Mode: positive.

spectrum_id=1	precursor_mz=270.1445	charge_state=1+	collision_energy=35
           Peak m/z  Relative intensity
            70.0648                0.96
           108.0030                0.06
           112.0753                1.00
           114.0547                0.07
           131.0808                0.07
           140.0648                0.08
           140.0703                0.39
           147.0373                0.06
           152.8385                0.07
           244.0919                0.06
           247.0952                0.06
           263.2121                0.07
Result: The ion is C12H20N3O4+. Elutes at 358 s.
Peak assignments: m/z 140.0703 C7H10NO2+; m/z 131.0808 C5H11N2O2+; m/z 114.0547 C5H8NO2+; m/z 112.0753 C6H10NO+; m/z 70.0648 C4H8N+

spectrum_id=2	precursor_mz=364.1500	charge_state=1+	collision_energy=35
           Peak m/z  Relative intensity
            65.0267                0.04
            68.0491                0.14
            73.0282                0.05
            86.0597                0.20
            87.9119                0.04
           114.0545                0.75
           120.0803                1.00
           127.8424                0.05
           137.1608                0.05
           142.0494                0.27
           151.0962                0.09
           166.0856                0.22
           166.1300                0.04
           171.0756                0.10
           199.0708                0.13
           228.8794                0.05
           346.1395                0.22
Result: C17H22N3O6+; most likely C17H21N3O6 as [M+H]+. No structure assigned. Elutes at 363 s.
Peak assignments: m/z 346.1395 C17H20N3O5+; m/z 199.0708 C8H11N2O4+; m/z 171.0756 C7H11N2O3+; m/z 166.0856 C9H12NO2+; m/z 151.0962 C6H15O4+; m/z 142.0494 C6H8NO3+; m/z 120.0803 C8H10N+; m/z 114.0545 C5H8NO2+; m/z 86.0597 C4H8NO+; m/z 73.0282 C3H5O2+; m/z 68.0491 C4H6N+
Possible structures for C17H21N3O6 [M+H]+ (probability): O=CN1CC(O)CC1C(=O)NCC(=O)NC(Cc1ccccc1)C(=O)O (in silico): 19%; something else: 81%

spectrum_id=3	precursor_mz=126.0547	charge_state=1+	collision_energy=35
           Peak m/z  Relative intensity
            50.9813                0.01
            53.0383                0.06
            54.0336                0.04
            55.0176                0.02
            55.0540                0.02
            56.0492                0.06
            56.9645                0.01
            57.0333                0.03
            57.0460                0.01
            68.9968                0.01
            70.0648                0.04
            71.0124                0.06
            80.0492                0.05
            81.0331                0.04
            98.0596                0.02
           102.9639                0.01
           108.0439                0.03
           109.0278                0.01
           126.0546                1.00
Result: The ion is C6H8NO2+. Elutes at 358 s.
Peak assignments: m/z 126.0546 C6H8NO2+ (precursor); m/z 109.0278 C6H5O2+; m/z 108.0439 C6H6NO+; m/z 98.0596 C5H8NO+; m/z 81.0331 C5H5O+; m/z 80.0492 C5H6N+; m/z 71.0124 C3H3O2+; m/z 70.0648 C4H8N+; m/z 68.9968 C3HO2+; m/z 57.0333 C3H5O+; m/z 56.0492 C3H6N+; m/z 55.0540 C4H7+; m/z 55.0176 C3H3O+; m/z 54.0336 C3H4N+; m/z 53.0383 C4H5+

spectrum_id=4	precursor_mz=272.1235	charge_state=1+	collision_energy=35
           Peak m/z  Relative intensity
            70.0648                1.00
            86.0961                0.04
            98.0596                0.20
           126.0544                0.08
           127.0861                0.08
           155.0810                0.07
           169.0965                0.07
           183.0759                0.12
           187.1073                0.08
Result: C11H18N3O5+; most likely C11H17N3O5 as [M+H]+. No structure assigned. Class: Carboxylic acids and derivatives. Elutes at 357 s.
Peak assignments: m/z 187.1073 C8H15N2O3+; m/z 183.0759 C8H11N2O3+; m/z 169.0965 C8H13N2O2+; m/z 155.0810 C7H11N2O2+; m/z 127.0861 C6H11N2O+; m/z 126.0544 C6H8NO2+; m/z 98.0596 C5H8NO+; m/z 86.0961 C5H12N+; m/z 70.0648 C4H8N+
Possible structures for C11H17N3O5 [M+H]+ (probability): CC(NC(=O)C1CCCN1C(=O)CNC=O)C(=O)O (in silico): 15%; CC(NC(=O)CNC(=O)C1CCCN1C=O)C(=O)O (in silico): 5%; something else: 80%

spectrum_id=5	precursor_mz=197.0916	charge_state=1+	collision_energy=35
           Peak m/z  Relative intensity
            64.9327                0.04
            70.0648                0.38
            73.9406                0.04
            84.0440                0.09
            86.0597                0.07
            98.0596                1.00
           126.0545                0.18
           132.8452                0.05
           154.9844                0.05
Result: The ion is C9H13N2O3+. Elutes at 361 s.
Peak assignments: m/z 126.0545 C6H8NO2+; m/z 98.0596 C5H8NO+; m/z 86.0597 C4H8NO+; m/z 84.0440 C4H6NO+; m/z 70.0648 C4H8N+

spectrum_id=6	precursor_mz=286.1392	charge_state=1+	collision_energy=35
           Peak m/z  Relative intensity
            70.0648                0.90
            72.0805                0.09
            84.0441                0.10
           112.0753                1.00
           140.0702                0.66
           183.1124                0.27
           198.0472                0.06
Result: C12H20N3O5+; most likely C12H19N3O5 as [M+H]+. No structure assigned. Elutes at 359 s.
Peak assignments: m/z 183.1124 C9H15N2O2+; m/z 140.0702 C7H10NO2+; m/z 112.0753 C6H10NO+; m/z 84.0441 C4H6NO+; m/z 72.0805 C4H10N+; m/z 70.0648 C4H8N+
Possible structures for C12H19N3O5 [M+H]+ (probability): CC(=O)N1CCCC1C(=O)NC(CCC(N)=O)C(=O)O (in silico): 15%; something else: 85%

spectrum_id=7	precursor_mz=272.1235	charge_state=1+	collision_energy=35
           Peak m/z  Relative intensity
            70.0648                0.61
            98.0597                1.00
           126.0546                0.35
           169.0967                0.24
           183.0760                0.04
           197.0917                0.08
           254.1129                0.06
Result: C11H18N3O5+; most likely C11H17N3O5 as [M+H]+. No structure assigned. Elutes at 360 s.
Peak assignments: m/z 254.1129 C11H16N3O4+; m/z 197.0917 C9H13N2O3+; m/z 169.0967 C8H13N2O2+; m/z 126.0546 C6H8NO2+; m/z 98.0597 C5H8NO+; m/z 70.0648 C4H8N+
Possible structures for C11H17N3O5 [M+H]+ (probability): CC(NC(=O)C1CCCN1C=O)C(=O)NCC(=O)O (in silico): 21%; something else: 79%

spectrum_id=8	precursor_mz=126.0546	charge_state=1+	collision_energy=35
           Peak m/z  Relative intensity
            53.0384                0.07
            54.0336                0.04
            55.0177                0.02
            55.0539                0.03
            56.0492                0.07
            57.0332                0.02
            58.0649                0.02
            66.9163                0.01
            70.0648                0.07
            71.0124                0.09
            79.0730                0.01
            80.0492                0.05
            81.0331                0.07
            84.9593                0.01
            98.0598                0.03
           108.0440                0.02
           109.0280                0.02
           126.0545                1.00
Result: The ion is C6H8NO2+. Elutes at 364 s.
Peak assignments: m/z 126.0545 C6H8NO2+ (precursor); m/z 109.0280 C6H5O2+; m/z 108.0440 C6H6NO+; m/z 98.0598 C5H8NO+; m/z 81.0331 C5H5O+; m/z 80.0492 C5H6N+; m/z 71.0124 C3H3O2+; m/z 70.0648 C4H8N+; m/z 57.0332 C3H5O+; m/z 56.0492 C3H6N+; m/z 55.0539 C4H7+; m/z 55.0177 C3H3O+; m/z 54.0336 C3H4N+; m/z 53.0384 C4H5+

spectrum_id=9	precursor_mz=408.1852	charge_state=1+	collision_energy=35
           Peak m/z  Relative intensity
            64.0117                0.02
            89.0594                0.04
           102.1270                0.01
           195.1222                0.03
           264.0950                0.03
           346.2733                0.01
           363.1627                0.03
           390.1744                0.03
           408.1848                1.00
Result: Level 4: C17H30NO10+. Elutes at 361 s.
Peak assignments: m/z 408.1848 C17H30NO10+ (precursor); m/z 390.1744 C17H28NO9+; m/z 363.1627 C16H27O9+; m/z 195.1222 C8H19O5+; m/z 102.1270 C6H16N+; m/z 89.0594 C4H9O2+

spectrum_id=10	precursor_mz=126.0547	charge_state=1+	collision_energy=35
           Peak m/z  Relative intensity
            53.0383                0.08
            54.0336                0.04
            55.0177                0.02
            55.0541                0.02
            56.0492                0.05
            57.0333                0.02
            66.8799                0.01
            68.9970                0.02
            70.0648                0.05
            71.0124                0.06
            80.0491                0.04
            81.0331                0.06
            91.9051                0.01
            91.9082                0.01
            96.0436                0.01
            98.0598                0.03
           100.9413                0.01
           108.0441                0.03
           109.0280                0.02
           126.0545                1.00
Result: The ion is C6H8NO2+. Elutes at 361 s.
Peak assignments: m/z 126.0545 C6H8NO2+ (precursor); m/z 109.0280 C6H5O2+; m/z 108.0441 C6H6NO+; m/z 98.0598 C5H8NO+; m/z 96.0436 C5H6NO+; m/z 81.0331 C5H5O+; m/z 80.0491 C5H6N+; m/z 71.0124 C3H3O2+; m/z 70.0648 C4H8N+; m/z 68.9970 C3HO2+; m/z 57.0333 C3H5O+; m/z 56.0492 C3H6N+; m/z 55.0541 C4H7+; m/z 55.0177 C3H3O+; m/z 54.0336 C3H4N+; m/z 53.0383 C4H5+

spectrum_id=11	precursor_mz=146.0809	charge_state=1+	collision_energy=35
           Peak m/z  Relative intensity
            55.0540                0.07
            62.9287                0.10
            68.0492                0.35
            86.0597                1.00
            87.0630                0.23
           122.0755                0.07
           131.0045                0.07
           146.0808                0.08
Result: C6H12NO3+; most likely C6H11NO3 as [M+H]+. No structure assigned. Elutes at 357 s.
Peak assignments: m/z 146.0808 C6H12NO3+ (precursor); m/z 86.0597 C4H8NO+; m/z 68.0492 C4H6N+; m/z 55.0540 C4H7+
Possible structures for C6H11NO3 [M+H]+ (probability): COC(=O)C1CC(O)CN1: 43%; something else: 57%

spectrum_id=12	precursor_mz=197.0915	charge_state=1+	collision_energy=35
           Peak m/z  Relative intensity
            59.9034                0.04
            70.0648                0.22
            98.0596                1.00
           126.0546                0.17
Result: The ion is C9H13N2O3+. Elutes at 364 s.
Peak assignments: m/z 126.0546 C6H8NO2+; m/z 98.0596 C5H8NO+; m/z 70.0648 C4H8N+
Possible structures for C9H14N2O4 [M+H-H2O]+ (probability): 2-[[2-(2-oxopyrrolidin-1-yl)acetyl]amino]propanoic acid, CC(NC(=O)CN1CCCC1=O)C(=O)O: 23%; something else: 77%

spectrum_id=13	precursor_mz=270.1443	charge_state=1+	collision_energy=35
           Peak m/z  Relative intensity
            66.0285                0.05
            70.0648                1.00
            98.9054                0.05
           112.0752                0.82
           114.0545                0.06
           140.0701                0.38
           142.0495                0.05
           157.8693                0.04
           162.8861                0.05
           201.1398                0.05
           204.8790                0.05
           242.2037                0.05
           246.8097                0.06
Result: The ion is C12H20N3O4+. Elutes at 362 s.
Peak assignments: m/z 142.0495 C6H8NO3+; m/z 140.0701 C7H10NO2+; m/z 114.0545 C5H8NO2+; m/z 112.0752 C6H10NO+; m/z 70.0648 C4H8N+

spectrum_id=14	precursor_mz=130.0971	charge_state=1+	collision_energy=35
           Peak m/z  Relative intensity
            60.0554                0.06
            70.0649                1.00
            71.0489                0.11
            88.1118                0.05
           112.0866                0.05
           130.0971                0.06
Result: C5H12N3O+; most likely C5H11N3O as [M+H]+. No structure assigned. Elutes at 359 s.
Peak assignments: m/z 130.0971 C5H12N3O+ (precursor); m/z 112.0866 C5H10N3+; m/z 71.0489 C4H7O+; m/z 70.0649 C4H8N+
Possible structures for C5H11N3O [M+H]+ (probability): 4-guanidinobutanal, N=C(N)NCCCC=O: 30%; 2-hydroxypyrrolidine-1-carboximidamide, N=C(N)N1CCCC1O: 15%; something else: 55%

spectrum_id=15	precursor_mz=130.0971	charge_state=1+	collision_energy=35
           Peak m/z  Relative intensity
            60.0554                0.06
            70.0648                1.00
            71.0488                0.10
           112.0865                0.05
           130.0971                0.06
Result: C5H12N3O+; most likely C5H11N3O as [M+H]+. No structure assigned. Elutes at 362 s.
Peak assignments: m/z 130.0971 C5H12N3O+ (precursor); m/z 112.0865 C5H10N3+; m/z 71.0488 C4H7O+; m/z 70.0648 C4H8N+
Possible structures for C5H11N3O [M+H]+ (probability): 4-guanidinobutanal, N=C(N)NCCCC=O: 30%; 2-hydroxypyrrolidine-1-carboximidamide, N=C(N)N1CCCC1O: 15%; something else: 55%

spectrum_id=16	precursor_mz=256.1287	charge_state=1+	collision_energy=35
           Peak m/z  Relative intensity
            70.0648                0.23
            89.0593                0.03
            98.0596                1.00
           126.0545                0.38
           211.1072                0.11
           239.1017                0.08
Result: C11H18N3O4+; most likely C11H17N3O4 as [M+H]+. No structure assigned. Elutes at 363 s.
Peak assignments: m/z 239.1017 C11H15N2O4+; m/z 211.1072 C10H15N2O3+; m/z 126.0545 C6H8NO2+; m/z 98.0596 C5H8NO+; m/z 70.0648 C4H8N+
Possible structures for C11H17N3O4 [M+H]+ (probability): NC(=O)C1COCCN1C(=O)CN1CCCC1=O (in silico): 5%; NC(=O)C1CC(O)CN1C(=O)C1CCCN1C=O (in silico): 5%; something else: 90%

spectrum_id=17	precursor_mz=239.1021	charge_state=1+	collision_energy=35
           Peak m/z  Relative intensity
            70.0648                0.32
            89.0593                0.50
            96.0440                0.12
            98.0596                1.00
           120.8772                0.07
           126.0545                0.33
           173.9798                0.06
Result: The ion is C11H15N2O4+. Elutes at 364 s.
Peak assignments: m/z 126.0545 C6H8NO2+; m/z 98.0596 C5H8NO+; m/z 96.0440 C5H6NO+; m/z 89.0593 C4H9O2+; m/z 70.0648 C4H8N+
Possible structures for C11H14N2O4 [M+H]+ (probability): 2-[[2-(2-oxopyrrolidin-1-yl)acetyl]amino]pent-4-ynoic acid, C#CCC(NC(=O)CN1CCCC1=O)C(=O)O: 37%; C#CCN(CC(=O)O)C(=O)CN1CCCC1=O: 13%; Dietziamide C, CC1NC(=O)C(CC2=C(O)C(C)NC2=O)=C1O: 3%; something else: 47%

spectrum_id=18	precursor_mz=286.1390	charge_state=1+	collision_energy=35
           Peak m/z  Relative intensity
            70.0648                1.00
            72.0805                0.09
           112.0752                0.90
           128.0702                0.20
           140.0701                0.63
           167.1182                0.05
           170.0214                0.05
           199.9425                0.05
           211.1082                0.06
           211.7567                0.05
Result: C12H20N3O5+; most likely C12H19N3O5 as [M+H]+. No structure assigned. Elutes at 365 s.
Peak assignments: m/z 167.1182 C9H15N2O+; m/z 140.0701 C7H10NO2+; m/z 128.0702 C6H10NO2+; m/z 112.0752 C6H10NO+; m/z 72.0805 C4H10N+; m/z 70.0648 C4H8N+
Possible structures for C12H19N3O5 [M+H]+ (probability): CC(=O)N1CCCC1C(=O)NC(CCC(N)=O)C(=O)O (in silico): 15%; something else: 85%

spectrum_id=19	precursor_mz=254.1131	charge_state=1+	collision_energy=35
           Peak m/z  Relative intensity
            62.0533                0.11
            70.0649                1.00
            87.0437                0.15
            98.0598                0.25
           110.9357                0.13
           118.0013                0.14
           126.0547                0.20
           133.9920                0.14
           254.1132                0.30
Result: The ion is C11H16N3O4+. Elutes at 365 s.
Peak assignments: m/z 254.1132 C11H16N3O4+ (precursor); m/z 126.0547 C6H8NO2+; m/z 98.0598 C5H8NO+; m/z 87.0437 C4H7O2+; m/z 70.0649 C4H8N+

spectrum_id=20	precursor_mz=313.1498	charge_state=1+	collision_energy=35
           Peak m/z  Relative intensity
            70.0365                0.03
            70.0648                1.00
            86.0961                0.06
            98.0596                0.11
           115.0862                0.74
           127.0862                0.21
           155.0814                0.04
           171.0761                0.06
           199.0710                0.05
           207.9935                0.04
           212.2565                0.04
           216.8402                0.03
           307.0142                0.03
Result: C13H21N4O5+; most likely C13H20N4O5 as [M+H]+. No structure assigned. Elutes at 357 s.
Peak assignments: m/z 199.0710 C8H11N2O4+; m/z 171.0761 C7H11N2O3+; m/z 127.0862 C6H11N2O+; m/z 115.0862 C5H11N2O+; m/z 98.0596 C5H8NO+; m/z 86.0961 C5H12N+; m/z 70.0648 C4H8N+

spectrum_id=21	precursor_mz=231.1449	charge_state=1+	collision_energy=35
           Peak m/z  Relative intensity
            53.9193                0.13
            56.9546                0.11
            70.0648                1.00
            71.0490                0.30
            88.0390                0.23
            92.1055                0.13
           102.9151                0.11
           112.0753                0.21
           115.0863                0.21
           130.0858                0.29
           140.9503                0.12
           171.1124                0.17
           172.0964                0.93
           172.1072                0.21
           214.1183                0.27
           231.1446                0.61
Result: C9H19N4O3+; most likely C9H18N4O3 as [M+H]+. No structure assigned. Elutes at 360 s.
Peak assignments: m/z 231.1446 C9H19N4O3+ (precursor); m/z 214.1183 C9H16N3O3+; m/z 172.1072 C7H14N3O2+; m/z 172.0964 C8H14NO3+; m/z 171.1124 C8H15N2O2+; m/z 130.0858 C6H12NO2+; m/z 115.0863 C5H11N2O+; m/z 112.0753 C6H10NO+; m/z 88.0390 C3H6NO2+; m/z 71.0490 C4H7O+; m/z 70.0648 C4H8N+
Possible structures for C9H18N4O3 [M+H]+ (probability): COC(=O)C(CCCN=C(N)N)NC(C)=O: 13%; something else: 87%

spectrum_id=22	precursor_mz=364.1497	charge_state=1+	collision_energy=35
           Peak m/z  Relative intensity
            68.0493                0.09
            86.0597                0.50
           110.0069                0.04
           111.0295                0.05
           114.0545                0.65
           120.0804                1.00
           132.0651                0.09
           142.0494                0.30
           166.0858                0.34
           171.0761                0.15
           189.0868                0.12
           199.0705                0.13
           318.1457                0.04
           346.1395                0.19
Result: C17H22N3O6+; most likely C17H21N3O6 as [M+H]+. No structure assigned. Elutes at 357 s.
Peak assignments: m/z 346.1395 C17H20N3O5+; m/z 199.0705 C8H11N2O4+; m/z 189.0868 C7H13N2O4+; m/z 171.0761 C7H11N2O3+; m/z 166.0858 C9H12NO2+; m/z 142.0494 C6H8NO3+; m/z 132.0651 C5H10NO3+; m/z 120.0804 C8H10N+; m/z 114.0545 C5H8NO2+; m/z 86.0597 C4H8NO+; m/z 68.0493 C4H6N+
Possible structures for C17H21N3O6 [M+H]+ (probability): O=CN1CC(O)CC1C(=O)NCC(=O)NC(Cc1ccccc1)C(=O)O (in silico): 19%; something else: 81%

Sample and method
Species: Homo sapiens
MS platform: Obitrap ID-X Tribrid
Study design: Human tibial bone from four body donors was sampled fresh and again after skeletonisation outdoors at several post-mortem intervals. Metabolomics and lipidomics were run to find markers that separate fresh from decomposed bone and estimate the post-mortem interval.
This injection: decomposition stage: Skeletonised; clinical group: deceased body donor; time: 790 days post-mortem; method: HILIC, positive ESI, metabolomics; material: tibial bone
Title: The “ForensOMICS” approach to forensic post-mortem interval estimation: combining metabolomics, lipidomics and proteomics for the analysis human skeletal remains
